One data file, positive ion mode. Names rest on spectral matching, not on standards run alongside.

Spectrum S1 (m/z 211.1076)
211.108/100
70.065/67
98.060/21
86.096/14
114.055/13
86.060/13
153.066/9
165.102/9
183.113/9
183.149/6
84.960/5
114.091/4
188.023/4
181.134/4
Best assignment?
Likely formula C10H14N2O3 ([M+H]+, ion C10H15N2O3+). Likely class: Carboxylic acids and derivatives. Elutes at 0.4 min.
Possible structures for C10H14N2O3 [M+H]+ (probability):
0.27 Cyclic-Pro-hyp, O=C1C2CC(O)CN2C(=O)C2CCCN12
0.73 other

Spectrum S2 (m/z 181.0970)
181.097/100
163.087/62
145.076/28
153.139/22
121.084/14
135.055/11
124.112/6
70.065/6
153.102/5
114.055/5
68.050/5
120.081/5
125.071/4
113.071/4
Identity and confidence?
Peaks explained: 163.087 C9H11N2O+, 145.076 C9H9N2+, 135.055 C7H7N2O+, 70.065 C4H8N+. The ion is C9H13N2O2+. Elutes at 0.5 min.

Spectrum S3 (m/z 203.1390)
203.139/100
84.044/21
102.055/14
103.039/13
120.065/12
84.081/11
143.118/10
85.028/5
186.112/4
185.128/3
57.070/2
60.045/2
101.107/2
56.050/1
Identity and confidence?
Fragments: 103.039 C4H7O3+, 102.055 C4H8NO2+, 84.044 C4H6NO+. Likely formula C9H18N2O3 ([M+H]+, ion C9H19N2O3+). Elutes at 0.4 min.

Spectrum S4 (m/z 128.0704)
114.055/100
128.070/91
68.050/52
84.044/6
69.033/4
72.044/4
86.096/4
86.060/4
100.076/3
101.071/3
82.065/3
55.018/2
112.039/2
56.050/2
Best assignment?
Assigned ions: 114.055 C5H8NO2+, 84.044 C4H6NO+, 72.044 C3H6NO+, 69.033 C4H5O+, 68.050 C4H6N+. The ion is C6H10NO2+. Elutes at 0.4 min.

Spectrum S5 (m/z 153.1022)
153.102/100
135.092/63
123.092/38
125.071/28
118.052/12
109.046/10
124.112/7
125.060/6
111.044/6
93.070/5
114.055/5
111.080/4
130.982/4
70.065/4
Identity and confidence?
The ion is C8H13N2O+. Elutes at 0.7 min.

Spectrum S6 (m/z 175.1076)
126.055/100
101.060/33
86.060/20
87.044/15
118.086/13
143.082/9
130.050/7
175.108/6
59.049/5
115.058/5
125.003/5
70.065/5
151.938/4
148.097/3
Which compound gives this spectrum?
The ion is C7H15N2O3+. Elutes at 0.4 min.

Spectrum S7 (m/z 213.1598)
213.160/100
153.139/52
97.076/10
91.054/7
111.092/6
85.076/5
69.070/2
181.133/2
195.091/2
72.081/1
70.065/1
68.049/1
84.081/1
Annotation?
The ion is C11H21N2O2+. Elutes at 0.3 min.

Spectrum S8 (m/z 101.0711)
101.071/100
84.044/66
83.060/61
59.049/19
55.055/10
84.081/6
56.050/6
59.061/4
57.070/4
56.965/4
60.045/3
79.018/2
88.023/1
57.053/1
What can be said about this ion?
Fragment formulas: 84.044 C4H6NO+, 83.060 C4H7N2+, 59.049 C3H7O+, 56.050 C3H6N+. Likely formula C4H8N2O ([M+H]+, ion C4H9N2O+). Elutes at 0.4 min.
Possible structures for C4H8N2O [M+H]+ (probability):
0.30 3-oxobutanimidamide, CC(=O)CC(=N)N
0.70 other

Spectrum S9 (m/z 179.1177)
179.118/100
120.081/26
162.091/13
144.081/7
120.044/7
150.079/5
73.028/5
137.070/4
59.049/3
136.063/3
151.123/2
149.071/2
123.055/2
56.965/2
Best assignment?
Main product ions: 162.091 C10H12NO+, 144.081 C10H10N+, 120.081 C8H10N+, 120.044 C7H6NO+. The ion is C10H15N2O+. Elutes at 0.7 min.

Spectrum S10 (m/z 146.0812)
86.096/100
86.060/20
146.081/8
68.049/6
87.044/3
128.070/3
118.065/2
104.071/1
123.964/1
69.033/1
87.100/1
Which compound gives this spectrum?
The ion is C6H12NO3+. Elutes at 0.4 min.

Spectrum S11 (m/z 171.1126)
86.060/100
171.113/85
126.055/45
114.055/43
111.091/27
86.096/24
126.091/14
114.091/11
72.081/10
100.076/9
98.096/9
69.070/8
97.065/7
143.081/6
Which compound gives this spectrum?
The ion is C8H15N2O2+. Elutes at 0.3 min.

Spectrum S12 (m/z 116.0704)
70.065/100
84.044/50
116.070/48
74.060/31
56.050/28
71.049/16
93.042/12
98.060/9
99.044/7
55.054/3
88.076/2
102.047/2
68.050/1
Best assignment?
Fragments: 84.044 C4H6NO+, 74.060 C3H8NO+, 70.065 C4H8N+. Likely formula C5H9NO2 ([M+H]+, ion C5H10NO2+). Elutes at 0.3 min.
Possible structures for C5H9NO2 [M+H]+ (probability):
0.34 Proline, O=C(O)C1CCCN1
0.66 other

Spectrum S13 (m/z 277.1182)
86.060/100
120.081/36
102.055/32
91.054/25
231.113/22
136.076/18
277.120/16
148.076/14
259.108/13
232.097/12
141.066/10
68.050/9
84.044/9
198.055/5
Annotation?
Likely formula C14H16N2O4 ([M+H]+, ion C14H17N2O4+). Elutes at 0.7 min.

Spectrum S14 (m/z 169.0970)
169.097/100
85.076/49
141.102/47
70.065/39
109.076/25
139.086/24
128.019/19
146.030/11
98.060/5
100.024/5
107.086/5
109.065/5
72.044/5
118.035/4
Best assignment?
Fragments: 141.102 C7H13N2O+, 85.076 C4H9N2+, 70.065 C4H8N+. The ion is C8H13N2O2+. Elutes at 0.3 min.

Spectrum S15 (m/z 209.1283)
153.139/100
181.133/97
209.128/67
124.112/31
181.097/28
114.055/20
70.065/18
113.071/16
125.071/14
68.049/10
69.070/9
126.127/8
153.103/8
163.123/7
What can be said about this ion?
Fragment formulas: 181.133 C10H17N2O+, 153.139 C9H17N2+. The ion is C11H17N2O2+. Elutes at 0.5 min.

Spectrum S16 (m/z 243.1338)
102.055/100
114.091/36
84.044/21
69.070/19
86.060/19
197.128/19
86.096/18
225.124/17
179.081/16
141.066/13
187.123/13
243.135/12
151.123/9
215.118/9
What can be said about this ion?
Ion formula probably C11H19N2O4+. Elutes at 0.4 min.

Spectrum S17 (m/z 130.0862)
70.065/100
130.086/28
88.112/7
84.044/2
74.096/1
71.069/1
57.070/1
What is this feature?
The ion is C6H12NO2+. Elutes at 0.3 min.
Possible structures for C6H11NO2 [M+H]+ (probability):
0.11 O=C(O)CC1CCCN1
0.89 other

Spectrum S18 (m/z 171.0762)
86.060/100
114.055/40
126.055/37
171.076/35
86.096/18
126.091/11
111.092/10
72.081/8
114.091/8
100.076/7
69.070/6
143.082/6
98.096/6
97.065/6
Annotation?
Peaks explained: 126.055 C6H8NO2+, 114.055 C5H8NO2+, 86.060 C4H8NO+, 72.081 C4H10N+. The ion is C7H11N2O3+. Elutes at 0.4 min.

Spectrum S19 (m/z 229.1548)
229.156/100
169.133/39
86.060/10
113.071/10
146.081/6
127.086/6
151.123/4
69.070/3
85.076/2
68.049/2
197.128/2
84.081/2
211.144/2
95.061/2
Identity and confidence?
Likely formula C11H20N2O3 ([M+H]+, ion C11H21N2O3+). Elutes at 0.3 min.

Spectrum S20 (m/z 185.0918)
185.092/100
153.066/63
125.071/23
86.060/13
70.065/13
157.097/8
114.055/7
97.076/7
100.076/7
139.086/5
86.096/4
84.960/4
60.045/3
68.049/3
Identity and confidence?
Assigned ions: 153.066 C7H9N2O2+, 125.071 C6H9N2O+, 86.060 C4H8NO+. The ion is C8H13N2O3+. Elutes at 0.4 min.
Possible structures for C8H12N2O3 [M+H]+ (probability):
0.11 S,R,R-cyclo(Ala, OHPro), CC1N=C(O)C2CC(O)CN2C1=O
0.89 other

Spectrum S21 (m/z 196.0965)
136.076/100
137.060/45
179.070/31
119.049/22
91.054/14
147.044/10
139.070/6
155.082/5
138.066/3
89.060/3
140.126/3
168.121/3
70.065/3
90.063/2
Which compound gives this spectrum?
Main product ions: 137.060 C8H9O2+, 136.076 C8H10NO+. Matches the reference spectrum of Tyrosine methyl ester. Formula C10H13NO3, ion [M+H]+, structure COC(=O)C(N)Cc1ccc(O)cc1. A positional isomer or stereoisomer could give the same spectrum. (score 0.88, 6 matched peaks). Elutes at 0.5 min.

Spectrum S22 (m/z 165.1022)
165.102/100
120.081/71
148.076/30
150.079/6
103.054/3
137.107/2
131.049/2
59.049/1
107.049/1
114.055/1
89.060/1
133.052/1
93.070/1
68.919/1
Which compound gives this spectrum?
The ion is C9H13N2O+. Elutes at 0.5 min.

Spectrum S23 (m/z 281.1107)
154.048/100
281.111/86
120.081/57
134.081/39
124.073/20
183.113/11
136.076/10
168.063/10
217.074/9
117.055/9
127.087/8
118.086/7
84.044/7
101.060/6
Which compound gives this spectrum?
Likely formula C11H18N2O5 ([M+Na]+, ion C11H18N2NaO5+). Elutes at 0.7 min.

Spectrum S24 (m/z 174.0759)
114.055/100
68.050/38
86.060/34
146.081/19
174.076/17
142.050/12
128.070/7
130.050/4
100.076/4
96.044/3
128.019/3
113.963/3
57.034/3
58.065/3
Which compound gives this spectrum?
The ion is C7H12NO4+. Elutes at 0.4 min.

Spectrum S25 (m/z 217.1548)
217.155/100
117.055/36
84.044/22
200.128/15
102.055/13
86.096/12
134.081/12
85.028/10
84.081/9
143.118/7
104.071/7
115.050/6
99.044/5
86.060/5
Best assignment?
Likely formula C10H20N2O3 ([M+H]+, ion C10H21N2O3+). Elutes at 0.6 min.

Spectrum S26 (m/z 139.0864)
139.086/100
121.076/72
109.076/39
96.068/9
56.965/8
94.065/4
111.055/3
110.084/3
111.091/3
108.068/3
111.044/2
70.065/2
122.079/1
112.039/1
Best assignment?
Assigned ions: 121.076 C7H9N2+, 111.055 C5H7N2O+, 109.076 C6H9N2+, 94.065 C6H8N+. Likely formula C7H10N2O ([M+H]+, ion C7H11N2O+). Elutes at 0.6 min.
Possible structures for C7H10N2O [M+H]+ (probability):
0.30 2-(3-methylpyrazin-2-yl)ethanol, Cc1nccnc1CCO
0.21 2-(6-methylpyrazin-2-yl)ethanol, Cc1cncc(CCO)n1
0.05 2-(5-methylpyrazin-2-yl)ethanol, Cc1cnc(CCO)cn1
0.03 3-(2-methyl-1H-imidazol-5-yl)prop-2-en-1-ol, Cc1ncc(C=CCO)[nH]1
0.41 other

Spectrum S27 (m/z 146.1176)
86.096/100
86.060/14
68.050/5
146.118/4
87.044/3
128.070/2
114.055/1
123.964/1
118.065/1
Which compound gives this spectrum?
Assigned ions: 86.096 C5H12N+, 86.060 C4H8NO+, 68.050 C4H6N+. The ion is C7H16NO2+. Elutes at 0.4 min.

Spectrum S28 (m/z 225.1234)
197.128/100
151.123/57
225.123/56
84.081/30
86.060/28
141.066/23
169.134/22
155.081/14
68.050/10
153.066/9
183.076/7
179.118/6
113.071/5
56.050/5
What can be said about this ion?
Fragments: 197.128 C10H17N2O2+, 151.123 C9H15N2+. The ion is C11H17N2O3+. Elutes at 0.4 min.

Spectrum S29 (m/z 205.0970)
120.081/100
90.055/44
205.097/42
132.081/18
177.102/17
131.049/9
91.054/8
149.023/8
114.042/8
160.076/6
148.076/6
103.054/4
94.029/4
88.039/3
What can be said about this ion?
Fragment formulas: 177.102 C10H13N2O+, 132.081 C9H10N+, 131.049 C9H7O+, 120.081 C8H10N+, 91.054 C7H7+, 90.055 C3H8NO2+. The ion is C11H13N2O2+. Elutes at 0.5 min.

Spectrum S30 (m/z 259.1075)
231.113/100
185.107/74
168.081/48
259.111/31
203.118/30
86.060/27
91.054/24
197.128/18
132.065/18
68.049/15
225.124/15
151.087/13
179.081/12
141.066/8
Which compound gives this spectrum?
Fragments: 231.113 C13H15N2O2+, 203.118 C12H15N2O+, 185.107 C12H13N2+, 168.081 C12H10N+. The ion is C14H15N2O3+. Elutes at 0.5 min.
Possible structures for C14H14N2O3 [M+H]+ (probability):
0.19 O=C1NC(=Cc2ccccc2)C(=O)N2CC(O)CC12 (in silico)
0.04 O=C1C(=Cc2ccccc2)NC(=O)C2(O)CCCN12
0.77 other

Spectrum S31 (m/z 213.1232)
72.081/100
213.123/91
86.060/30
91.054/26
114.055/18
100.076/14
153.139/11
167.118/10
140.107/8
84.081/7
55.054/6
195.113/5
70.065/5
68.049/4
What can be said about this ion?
Assigned ions: 86.060 C4H8NO+, 72.081 C4H10N+. Likely formula C10H16N2O3 ([M+H]+, ion C10H17N2O3+). Likely class: Carboxylic acids and derivatives. Elutes at 0.5 min.
Possible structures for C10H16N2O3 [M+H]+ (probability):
0.17 CC(C)C1NC(=O)C2C(O)CCN2C1=O
0.11 staphyloamide B, CC(C)C1NC(=O)C2(O)CCCN2C1=O
0.10 CC(C)C1NC(=O)C2CC(O)CN2C1=O
0.62 other

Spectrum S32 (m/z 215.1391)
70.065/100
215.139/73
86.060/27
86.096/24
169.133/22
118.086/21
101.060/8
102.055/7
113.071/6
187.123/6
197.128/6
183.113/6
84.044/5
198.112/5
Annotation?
Likely formula C10H18N2O3 ([M+H]+, ion C10H19N2O3+). Elutes at 0.5 min.
Possible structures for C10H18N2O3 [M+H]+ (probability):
0.33 H-Pro-Val-OH, CC(C)C(NC(=O)C1CCCN1)C(=O)O
0.67 other

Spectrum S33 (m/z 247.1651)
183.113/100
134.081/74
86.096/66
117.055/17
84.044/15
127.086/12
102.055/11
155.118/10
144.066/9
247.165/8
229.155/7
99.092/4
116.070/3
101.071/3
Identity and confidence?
Likely formula C11H22N2O4 ([M+H]+, ion C11H23N2O4+). Elutes at 0.5 min.
Possible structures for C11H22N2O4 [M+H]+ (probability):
0.11 4-[(2-amino-4-methylpentanoyl)amino]-3-methoxybutanoic acid, COC(CNC(=O)C(N)CC(C)C)CC(=O)O
0.04 COC(=O)CC(O)CNC(=O)C(N)CC(C)C (in silico)
0.85 other

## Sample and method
Source given for the study: community of bacterial strains
Mass spectrometer: Q Exactive Plus
Method: Q Exactive Plus, C18, positive mode
Setting: sponge inner cup
Medium: marine broth
Extract: ethyl acetate
Material: bacterial culture ethyl acetate extract
Project: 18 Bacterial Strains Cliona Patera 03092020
Tags: bacteria, marine, cliona patera
